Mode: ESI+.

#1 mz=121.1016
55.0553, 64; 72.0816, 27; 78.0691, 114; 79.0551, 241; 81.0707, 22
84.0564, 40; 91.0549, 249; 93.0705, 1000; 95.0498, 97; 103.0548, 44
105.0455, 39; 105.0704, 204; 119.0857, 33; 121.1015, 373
Composition C9H13+; not identified further. Confidence 1.00. Energy setting: 27.5.
Peak formulas, by exact mass: m/z 121.1015 C9H13+ precursor | m/z 105.0704 C8H9+ (CH4 lost) | m/z 93.0705 C7H9+ (C2H4 lost) | m/z 91.0549 C7H7+ (C2H6 lost) | m/z 79.0551 C6H7+ (C3H6 lost) | m/z 55.0553 C4H7+ (C5H6 lost)
Possible structures for C9H14O [M+H-H2O]+ (probability): cyclonona-2,6-dien-1-ol, OC1C=CCCC=CCC1: 0.06 | nona-3,5,7-trien-2-ol, CC=CC=CC=CC(C)O: 0.03 | other: 0.91

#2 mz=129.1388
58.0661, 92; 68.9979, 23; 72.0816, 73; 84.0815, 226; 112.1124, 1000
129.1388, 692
Ion C7H17N2+, likely [M+H]+ of C7H16N2; structure open. Confidence 0.93. Energy setting: 27.5.
Peak formulas, by exact mass: m/z 129.1388 C7H17N2+ precursor | m/z 112.1124 C7H14N+ (NH3 lost) | m/z 84.0815 C5H10N+ (C2H7N lost) | m/z 72.0816 C4H10N+ (C3H7N lost) | m/z 58.0661 C3H8N+ (C4H9N lost)
Possible structures for C7H16N2 [M+H]+ (probability): 3-pyrrolidin-1-ylpropan-1-amine, NCCCN1CCCC1: 0.23 | other: 0.77

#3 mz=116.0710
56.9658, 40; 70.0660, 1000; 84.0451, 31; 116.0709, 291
C5H9NO2, seen as [M+H]+; assigned to Proline, O=C(O)C1CCCN1. Confidence 0.91. Energy setting: 27.5.
Peak formulas, by exact mass: m/z 116.0709 C5H10NO2+ precursor | m/z 70.0660 C4H8N+ pyrrolinium (proline/pyrrolidine immonium)
Possible structures for C5H9NO2 [M+H]+ (probability): Proline, O=C(O)C1CCCN1: 0.91 | other: 0.09

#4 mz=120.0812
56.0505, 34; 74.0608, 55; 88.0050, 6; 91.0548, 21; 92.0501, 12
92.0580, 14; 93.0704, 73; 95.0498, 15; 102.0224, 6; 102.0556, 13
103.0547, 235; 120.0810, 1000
Composition C8H10N+; not identified further. Confidence 1.00. Energy setting: 27.5.
Peak formulas, by exact mass: m/z 120.0810 C8H10N+ precursor | m/z 103.0547 C8H7+ (NH3 lost) | m/z 93.0704 C7H9+ (HCN lost) | m/z 92.0501 C6H6N+ (C2H4 lost) | m/z 91.0548 C7H7+ (CH3N lost) | m/z 56.0505 C3H6N+ (C5H4 lost)

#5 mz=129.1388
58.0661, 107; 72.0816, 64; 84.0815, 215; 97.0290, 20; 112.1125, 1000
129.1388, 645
Ion C7H17N2+, likely [M+H]+ of C7H16N2; structure open. Class: Organonitrogen compounds. Confidence 0.93. Energy setting: 27.5.
Peak formulas, by exact mass: m/z 129.1388 C7H17N2+ precursor | m/z 112.1125 C7H14N+ (NH3 lost) | m/z 84.0815 C5H10N+ (C2H7N lost) | m/z 72.0816 C4H10N+ (C3H7N lost) | m/z 58.0661 C3H8N+ (C4H9N lost)
Possible structures for C7H16N2 [M+H]+ (probability): 3-pyrrolidin-1-ylpropan-1-amine, NCCCN1CCCC1: 0.23 | other: 0.77

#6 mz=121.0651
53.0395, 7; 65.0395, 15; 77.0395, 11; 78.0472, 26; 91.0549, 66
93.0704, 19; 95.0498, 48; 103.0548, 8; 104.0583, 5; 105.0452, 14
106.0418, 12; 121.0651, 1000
Composition C8H9O+; not identified further. Confidence 1.00. Energy setting: 27.5.
Peak formulas, by exact mass: m/z 121.0651 C8H9O+ precursor | m/z 106.0418 C7H6O+• | m/z 103.0548 C8H7+ (H2O lost) | m/z 95.0498 C6H7O+ (C2H2 lost) | m/z 93.0704 C7H9+ (CO lost) | m/z 91.0549 C7H7+ (CH2O lost) | m/z 78.0472 C6H6+• | m/z 77.0395 C6H5+ (C2H4O lost) | m/z 65.0395 C5H5+ (C3H4O lost) | m/z 53.0395 C4H5+ (C4H4O lost)

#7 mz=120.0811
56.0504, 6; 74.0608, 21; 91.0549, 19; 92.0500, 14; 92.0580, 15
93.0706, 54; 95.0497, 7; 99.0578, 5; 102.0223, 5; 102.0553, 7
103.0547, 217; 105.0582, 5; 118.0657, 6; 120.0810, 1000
Phenylethanolamine, C8H11NO, [M+H-H2O]+, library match (level 2). SMILES NCC(O)c1ccccc1. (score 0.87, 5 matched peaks). Energy setting: 27.5.
Peak formulas, by exact mass: m/z 120.0810 C8H10N+ precursor | m/z 103.0547 C8H7+ (NH3 lost) | m/z 93.0706 C7H9+ (HCN lost) | m/z 91.0549 C7H7+ benzyl/tropylium

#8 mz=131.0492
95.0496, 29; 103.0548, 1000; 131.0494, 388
Composition C9H7O+; not identified further. Confidence 1.00. Energy setting: 27.5.
Peak formulas, by exact mass: m/z 131.0494 C9H7O+ precursor | m/z 103.0548 C8H7+ (CO lost)
Possible structures for C9H8O2 [M+H-H2O]+ (probability): Cinnamic acid, O=C(O)C=Cc1ccccc1: 0.30 | other: 0.70

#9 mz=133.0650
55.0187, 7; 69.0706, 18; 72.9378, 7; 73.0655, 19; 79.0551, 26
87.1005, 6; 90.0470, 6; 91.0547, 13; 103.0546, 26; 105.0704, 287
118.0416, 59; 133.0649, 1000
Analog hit: 4-Methylcoumarin | Cc1cc(=O)oc2ccccc12 | [M+H]+ | delta -27.9949 | -CO. Formula C9H8O, [M+H]+. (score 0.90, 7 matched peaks). Energy setting: 27.5.
Peak formulas, by exact mass: m/z 133.0649 C9H9O+ precursor | m/z 118.0416 C8H6O+• | m/z 105.0704 C8H9+ (CO lost) | m/z 103.0546 C8H7+ (CH2O lost) | m/z 91.0547 C7H7+ (C2H2O lost) | m/z 79.0551 C6H7+ (C3H2O lost)

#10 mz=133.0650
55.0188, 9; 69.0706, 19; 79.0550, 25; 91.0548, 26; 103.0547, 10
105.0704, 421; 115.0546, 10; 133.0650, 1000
Composition C9H9O+; not identified further. Confidence 1.00. Energy setting: 27.5.
Peak formulas, by exact mass: m/z 133.0650 C9H9O+ precursor | m/z 105.0704 C8H9+ (CO lost) | m/z 91.0548 C7H7+ (C2H2O lost) | m/z 79.0550 C6H7+ (C3H2O lost)

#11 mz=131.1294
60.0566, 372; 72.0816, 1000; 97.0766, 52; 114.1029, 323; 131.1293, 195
C5H14N4, seen as [M+H]+; assigned to Agmatine, N=C(N)NCCCCN. Confidence 0.95. Energy setting: 27.5.
Peak formulas, by exact mass: m/z 131.1293 C5H15N4+ precursor | m/z 114.1029 C5H12N3+ (NH3 lost) | m/z 72.0816 C4H10N+ (*CCCCN)
Possible structures for C5H14N4 [M+H]+ (probability): Agmatine, N=C(N)NCCCCN: 0.95 | other: 0.05

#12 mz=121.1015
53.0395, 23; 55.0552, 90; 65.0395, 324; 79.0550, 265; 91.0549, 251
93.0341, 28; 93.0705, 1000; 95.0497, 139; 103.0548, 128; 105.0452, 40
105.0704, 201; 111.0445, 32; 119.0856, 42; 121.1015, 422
Composition C9H13+; not identified further. Confidence 1.00. Energy setting: 27.5.
Peak formulas, by exact mass: m/z 121.1015 C9H13+ precursor | m/z 105.0704 C8H9+ (CH4 lost) | m/z 93.0705 C7H9+ (C2H4 lost) | m/z 91.0549 C7H7+ (C2H6 lost) | m/z 79.0550 C6H7+ (C3H6 lost) | m/z 65.0395 C5H5+ (C4H8 lost) | m/z 55.0552 C4H7+ (C5H6 lost)
Possible structures for C9H14O [M+H-H2O]+ (probability): 2-methylocta-3,5,7-trien-2-ol, C=CC=CC=CC(C)(C)O: 0.13 | nona-3,5,7-trien-2-ol, CC=CC=CC=CC(C)O: 0.09 | 2,6-dimethylhept-5-en-3-yn-2-ol, CC(C)=CC#CC(C)(C)O: 0.04 | other: 0.74

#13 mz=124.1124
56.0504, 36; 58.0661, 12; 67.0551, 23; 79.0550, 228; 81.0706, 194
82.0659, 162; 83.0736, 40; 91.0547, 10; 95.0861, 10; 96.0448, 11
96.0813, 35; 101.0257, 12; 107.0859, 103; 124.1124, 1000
Composition C8H14N+; not identified further. Confidence 0.95. Energy setting: 27.5.
Peak formulas, by exact mass: m/z 124.1124 C8H14N+ precursor | m/z 107.0859 C8H11+ (NH3 lost) | m/z 96.0813 C6H10N+ (C2H4 lost) | m/z 95.0861 C7H11+ (CH3N lost) | m/z 82.0659 C5H8N+ (C3H6 lost) | m/z 81.0706 C6H9+ (C2H5N lost) | m/z 79.0550 C6H7+ (C2H7N lost) | m/z 67.0551 C5H7+ (C3H7N lost) | m/z 58.0661 C3H8N+ (C5H6 lost) | m/z 56.0504 C3H6N+ (C5H8 lost)

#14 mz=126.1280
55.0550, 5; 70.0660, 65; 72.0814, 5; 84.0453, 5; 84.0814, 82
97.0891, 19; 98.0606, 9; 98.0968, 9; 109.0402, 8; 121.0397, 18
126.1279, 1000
Composition C8H16N+; not identified further. Confidence 1.00. Energy setting: 27.5.
Peak formulas, by exact mass: m/z 126.1279 C8H16N+ precursor | m/z 98.0968 C6H12N+ (C2H4 lost) | m/z 84.0814 C5H10N+ (C3H6 lost) | m/z 72.0814 C4H10N+ (C4H6 lost) | m/z 70.0660 C4H8N+ (C4H8 lost) | m/z 55.0550 C4H7+ (C4H9N lost)
Possible structures for C8H15N [M+H]+ (probability): N-but-1-enylbutan-1-imine, CCC=CN=CCCC: 0.13 | N-(2-methylprop-1-enyl)butan-1-imine, CCCC=NC=C(C)C: 0.05 | other: 0.82

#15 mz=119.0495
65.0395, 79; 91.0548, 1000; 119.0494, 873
Composition C8H7O+; not identified further. Confidence 1.00. Energy setting: 27.5.
Peak formulas, by exact mass: m/z 119.0494 C8H7O+ precursor | m/z 91.0548 C7H7+ (CO lost) | m/z 65.0395 C5H5+ (C3H2O lost)
Possible structures (probability): Phenylacetic acid, O=C(O)Cc1ccccc1 as [M+H-H2O]+: 0.30 | Benzofuran, c1ccc2occc2c1 as [M+H]+: 0.09 | other: 0.61

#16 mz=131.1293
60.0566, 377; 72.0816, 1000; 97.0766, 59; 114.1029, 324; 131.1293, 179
C5H14N4, seen as [M+H]+; assigned to Agmatine, N=C(N)NCCCCN. Confidence 0.95. Energy setting: 27.5.
Peak formulas, by exact mass: m/z 131.1293 C5H15N4+ precursor | m/z 114.1029 C5H12N3+ (NH3 lost) | m/z 72.0816 C4H10N+ (*CCCCN)
Possible structures for C5H14N4 [M+H]+ (probability): Agmatine, N=C(N)NCCCCN: 0.95 | other: 0.05

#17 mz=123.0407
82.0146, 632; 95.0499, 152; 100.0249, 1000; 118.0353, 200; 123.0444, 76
Not annotated. Energy setting: 27.5.

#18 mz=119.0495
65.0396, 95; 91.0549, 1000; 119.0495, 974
Composition C8H7O+; not identified further. Confidence 1.00. Energy setting: 27.5.
Peak formulas, by exact mass: m/z 119.0495 C8H7O+ precursor | m/z 91.0549 C7H7+ (CO lost) | m/z 65.0396 C5H5+ (C3H2O lost)
Possible structures (probability): Phenylacetic acid, O=C(O)Cc1ccccc1 as [M+H-H2O]+: 0.30 | Benzofuran, c1ccc2occc2c1 as [M+H]+: 0.09 | other: 0.61

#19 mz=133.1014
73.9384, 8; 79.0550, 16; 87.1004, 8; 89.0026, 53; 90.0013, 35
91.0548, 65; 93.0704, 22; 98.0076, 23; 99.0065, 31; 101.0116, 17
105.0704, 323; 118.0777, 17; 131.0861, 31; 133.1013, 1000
Composition C10H13+; not identified further. Confidence 1.00. Energy setting: 27.5.
Peak formulas, by exact mass: m/z 133.1013 C10H13+ precursor | m/z 105.0704 C8H9+ (C2H4 lost) | m/z 93.0704 C7H9+ (C3H4 lost) | m/z 91.0548 C7H7+ (C3H6 lost) | m/z 79.0550 C6H7+ (C4H6 lost)

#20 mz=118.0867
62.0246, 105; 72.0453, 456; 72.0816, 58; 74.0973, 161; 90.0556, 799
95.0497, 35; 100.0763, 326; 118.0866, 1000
Composition C5H12NO2+; not identified further. Confidence 0.97. Energy setting: 27.5.
Peak formulas, by exact mass: m/z 118.0866 C5H12NO2+ precursor | m/z 100.0763 C5H10NO+ (H2O lost) | m/z 90.0556 C3H8NO2+ (C2H4 lost) | m/z 74.0973 C4H12N+ (CO2 lost) | m/z 72.0816 C4H10N+ (CH2O2 lost) | m/z 72.0453 C3H6NO+ (C2H6O lost) | m/z 62.0246 CH4NO2+ (C4H8 lost)

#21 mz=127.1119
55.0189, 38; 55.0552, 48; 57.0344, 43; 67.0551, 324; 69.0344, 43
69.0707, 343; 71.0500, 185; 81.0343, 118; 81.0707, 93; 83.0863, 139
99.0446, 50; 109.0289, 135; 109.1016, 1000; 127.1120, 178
Composition C8H15O+; not identified further. Confidence 1.00. Energy setting: 27.5.
Peak formulas, by exact mass: m/z 127.1120 C8H15O+ precursor | m/z 109.1016 C8H13+ (H2O lost) | m/z 83.0863 C6H11+ (C2H4O lost) | m/z 81.0707 C6H9+ (C2H6O lost) | m/z 71.0500 C4H7O+ (C4H8 lost) | m/z 69.0707 C5H9+ (C3H6O lost) | m/z 69.0344 C4H5O+ (C4H10 lost) | m/z 67.0551 C5H7+ (C3H8O lost) | m/z 57.0344 C3H5O+ (C5H10 lost) | m/z 55.0552 C4H7+ (C4H8O lost)
Possible structures for C8H14O [M+H]+ (probability): sulcatone, CC(=O)CCC=C(C)C: 0.32 | 5-Octen-2-one, CCC=CCCC(C)=O: 0.05 | 5-Methyl-5-hepten-2-one, CC=C(C)CCC(C)=O: 0.05 | other: 0.58

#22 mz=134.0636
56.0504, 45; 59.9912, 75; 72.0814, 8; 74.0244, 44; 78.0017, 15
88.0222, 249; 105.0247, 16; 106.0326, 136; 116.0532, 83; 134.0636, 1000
Ion C5H12NOS+, likely [M+H]+ of C5H11NOS; structure open. Confidence 0.98. Energy setting: 27.5.
Peak formulas, by exact mass: m/z 134.0636 C5H12NOS+ precursor | m/z 116.0532 C5H10NS+ (H2O lost) | m/z 106.0326 C3H8NOS+ (C2H4 lost) | m/z 88.0222 C3H6NS+ (C2H6O lost) | m/z 78.0017 CH4NOS+ (C4H8 lost) | m/z 59.9912 CH2NS+ (C4H10O lost) | m/z 56.0504 C3H6N+ (C2H6OS lost)

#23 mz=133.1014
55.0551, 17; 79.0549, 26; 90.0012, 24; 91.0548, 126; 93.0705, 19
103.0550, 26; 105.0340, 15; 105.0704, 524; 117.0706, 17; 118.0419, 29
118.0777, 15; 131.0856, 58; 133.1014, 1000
Composition C10H13+; not identified further. Confidence 1.00. Energy setting: 27.5.
Peak formulas, by exact mass: m/z 133.1014 C10H13+ precursor | m/z 105.0704 C8H9+ (C2H4 lost) | m/z 103.0550 C8H7+ (C2H6 lost) | m/z 91.0548 C7H7+ (C3H6 lost) | m/z 79.0549 C6H7+ (C4H6 lost)

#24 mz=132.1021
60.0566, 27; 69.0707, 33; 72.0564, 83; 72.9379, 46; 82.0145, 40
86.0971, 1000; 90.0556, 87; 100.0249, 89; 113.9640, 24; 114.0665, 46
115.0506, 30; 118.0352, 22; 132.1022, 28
Ion C6H14NO2+, likely [M+H]+ of C6H13NO2; structure open. Confidence 0.96. Energy setting: 27.5.
Peak formulas, by exact mass: m/z 132.1022 C6H14NO2+ precursor | m/z 90.0556 C3H8NO2+ (C3H6 lost) | m/z 86.0971 C5H12N+ (CH2O2 lost)
Possible structures for C6H13NO2 [M+H]+ (probability): Leucine, CC(C)CC(N)C(=O)O: 0.48 | 2-(propylamino)propanoic acid, CCCNC(C)C(=O)O: 0.04 | 2-(propan-2-ylamino)propanoic acid, CC(C)NC(C)C(=O)O: 0.04 | other: 0.44

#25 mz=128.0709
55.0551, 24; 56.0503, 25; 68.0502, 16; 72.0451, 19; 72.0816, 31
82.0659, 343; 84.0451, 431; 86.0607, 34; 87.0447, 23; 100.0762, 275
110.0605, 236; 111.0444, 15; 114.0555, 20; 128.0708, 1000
Composition C6H10NO2+; not identified further. Confidence 1.00. Energy setting: 27.5.
Peak formulas, by exact mass: m/z 128.0708 C6H10NO2+ precursor | m/z 114.0555 C5H8NO2+ (CH2 lost) | m/z 110.0605 C6H8NO+ (H2O lost) | m/z 100.0762 C5H10NO+ (CO lost) | m/z 87.0447 C4H7O2+ (C2H3N lost) | m/z 86.0607 C4H8NO+ (C2H2O lost) | m/z 84.0451 C4H6NO+ (C2H4O lost) | m/z 82.0659 C5H8N+ (CH2O2 lost) | m/z 72.0816 C4H10N+ (C2O2 lost) | m/z 72.0451 C3H6NO+ (C3H4O lost) | m/z 56.0503 C3H6N+ (C3H4O2 lost) | m/z 55.0551 C4H7+ (C2H3NO2 lost)
Possible structures for C6H11NO3 [M+H-H2O]+ (probability): 4-amino-5-oxohexanoic acid, CC(=O)C(N)CCC(=O)O: 0.13 | Allysine, NC(CCCC=O)C(=O)O: 0.03 | other: 0.84

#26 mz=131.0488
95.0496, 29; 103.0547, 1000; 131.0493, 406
Composition C9H7O+; not identified further. Confidence 1.00. Energy setting: 27.5.
Peak formulas, by exact mass: m/z 131.0493 C9H7O+ precursor | m/z 103.0547 C8H7+ (CO lost)
Possible structures for C9H8O2 [M+H-H2O]+ (probability): Cinnamic acid, O=C(O)C=Cc1ccccc1: 0.22 | other: 0.78

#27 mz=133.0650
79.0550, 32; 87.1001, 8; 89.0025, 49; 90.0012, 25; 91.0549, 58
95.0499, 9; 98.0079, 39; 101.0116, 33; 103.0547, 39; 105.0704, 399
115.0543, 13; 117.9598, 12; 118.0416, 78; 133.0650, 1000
Composition C9H9O+; not identified further. Confidence 1.00. Energy setting: 27.5.
Peak formulas, by exact mass: m/z 133.0650 C9H9O+ precursor | m/z 118.0416 C8H6O+• | m/z 105.0704 C8H9+ (CO lost) | m/z 103.0547 C8H7+ (CH2O lost) | m/z 91.0549 C7H7+ (C2H2O lost) | m/z 79.0550 C6H7+ (C3H2O lost)

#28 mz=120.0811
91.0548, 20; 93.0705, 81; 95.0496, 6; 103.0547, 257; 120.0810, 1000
Composition C8H10N+; not identified further. Confidence 1.00. Energy setting: 27.5.
Peak formulas, by exact mass: m/z 120.0810 C8H10N+ precursor | m/z 103.0547 C8H7+ (NH3 lost) | m/z 93.0705 C7H9+ (HCN lost) | m/z 91.0548 C7H7+ (CH3N lost)

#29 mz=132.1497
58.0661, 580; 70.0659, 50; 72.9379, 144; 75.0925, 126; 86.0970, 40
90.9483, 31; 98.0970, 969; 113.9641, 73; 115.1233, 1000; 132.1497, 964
Composition C6H18N3+; not identified further. Confidence 1.00. Energy setting: 27.5.
Peak formulas, by exact mass: m/z 132.1497 C6H18N3+ precursor | m/z 115.1233 C6H15N2+ (NH3 lost) | m/z 86.0970 C5H12N+ (CH6N2 lost) | m/z 75.0925 C3H11N2+ (C3H7N lost) | m/z 70.0659 C4H8N+ (C2H10N2 lost) | m/z 58.0661 C3H8N+ (C3H10N2 lost)

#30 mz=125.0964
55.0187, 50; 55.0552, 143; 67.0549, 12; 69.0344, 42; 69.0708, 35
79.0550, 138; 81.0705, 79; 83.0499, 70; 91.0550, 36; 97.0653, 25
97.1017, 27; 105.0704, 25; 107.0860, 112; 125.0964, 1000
Composition C8H13O+; not identified further. Confidence 0.99. Energy setting: 27.5.
Peak formulas, by exact mass: m/z 125.0964 C8H13O+ precursor | m/z 107.0860 C8H11+ (H2O lost) | m/z 97.1017 C7H13+ (CO lost) | m/z 97.0653 C6H9O+ (C2H4 lost) | m/z 91.0550 C7H7+ (CH6O lost) | m/z 83.0499 C5H7O+ (C3H6 lost) | m/z 81.0705 C6H9+ (C2H4O lost) | m/z 79.0550 C6H7+ (C2H6O lost) | m/z 69.0708 C5H9+ (C3H4O lost) | m/z 69.0344 C4H5O+ (C4H8 lost) | m/z 67.0549 C5H7+ (C3H6O lost) | m/z 55.0552 C4H7+ (C4H6O lost) | m/z 55.0187 C3H3O+ (C5H10 lost)

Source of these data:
Species named by the depositors: Selaginella moellendorffii
MS platform: Q Exactive
Study: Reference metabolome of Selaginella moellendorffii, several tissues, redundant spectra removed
